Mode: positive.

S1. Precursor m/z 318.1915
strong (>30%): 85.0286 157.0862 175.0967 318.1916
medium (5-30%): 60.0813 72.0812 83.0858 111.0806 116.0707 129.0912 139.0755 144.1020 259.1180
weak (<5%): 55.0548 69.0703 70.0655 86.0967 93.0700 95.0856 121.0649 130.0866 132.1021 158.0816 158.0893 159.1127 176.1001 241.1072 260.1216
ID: Fragments are those of a acylcarnitine. Mass fits CAR 8:1;O2, C15H27NO6, as [M+H]+. The places of the oxygens and of any double bond are not determined. Retention time: 130 s.
Peak formulas, by exact mass: 318.1916 C15H28NO6+ (precursor) | 259.1180 C12H19O6+ loss of C3H9N | 241.1072 C12H17O5+ loss of C3H11NO | 175.0967 C8H15O4+ | 158.0816 C7H12NO3+ | 157.0862 C8H13O3+ | 144.1020 C7H14NO2+ | 139.0755 C8H11O2+ | 132.1021 C6H14NO2+ | 130.0866 C6H12NO2+ | 129.0912 C7H13O2+ | 121.0649 C8H9O+ | 116.0707 C5H10NO2+ | 111.0806 C7H11O+ | 95.0856 C7H11+ | 93.0700 C7H9+ | 86.0967 C5H12N+ | 85.0286 C4H5O2+ | 83.0858 C6H11+ | 72.0812 C4H10N+ | 70.0655 C4H8N+ | 69.0703 C5H9+ | 60.0813 C3H10N+ | 55.0548 C4H7+

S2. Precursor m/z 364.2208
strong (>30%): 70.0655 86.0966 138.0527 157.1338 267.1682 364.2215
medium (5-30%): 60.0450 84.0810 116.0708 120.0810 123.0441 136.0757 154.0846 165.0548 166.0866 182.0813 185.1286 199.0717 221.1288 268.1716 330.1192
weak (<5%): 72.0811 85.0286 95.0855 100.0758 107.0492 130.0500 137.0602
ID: Likely formula C17H31N3O4 ([M+Na]+, ion C17H31N3NaO4+). Retention time: 131 s.
Peak formulas, by exact mass: 364.2215 C17H31N3NaO4+ (precursor) | 267.1682 C12H24N2NaO3+ loss of C5H7NO | 221.1288 C12H17N2O2+ | 199.0717 C8H11N2O4+ | 185.1286 C9H17N2O2+ | 182.0813 C9H12NO3+ | 166.0866 C9H12NO2+ | 165.0548 C9H9O3+ | 157.1338 C8H17N2O+ | 154.0846 C6H13NNaO2+ | 138.0527 C5H9NNaO2+ | 137.0602 C8H9O2+ | 136.0757 C8H10NO+ | 130.0500 C5H8NO3+ | 123.0441 C7H7O2+ | 120.0810 C8H10N+ | 116.0708 C5H10NO2+ | 107.0492 C7H7O+ | 100.0758 C5H10NO+ | 95.0855 C7H11+ | 86.0966 C5H12N+ | 85.0286 C4H5O2+ | 84.0810 C5H10N+ | 72.0811 C4H10N+ | 70.0655 C4H8N+ | 60.0450 C2H6NO+

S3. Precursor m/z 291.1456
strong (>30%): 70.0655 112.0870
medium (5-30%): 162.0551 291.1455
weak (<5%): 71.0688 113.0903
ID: Formula only (level 4): C14H18N4O3, [M+H]+. Retention time: 132 s.
Peak formulas, by exact mass: 291.1455 C14H19N4O3+ (precursor) | 162.0551 C9H8NO2+ | 112.0870 C5H10N3+ | 70.0655 C4H8N+

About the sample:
Sample origin: Mus musculus
Instrument: Q Exactive
Sample: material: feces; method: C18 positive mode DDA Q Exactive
Data set: Maternal Infant Mouse Antibiotics
MassIVE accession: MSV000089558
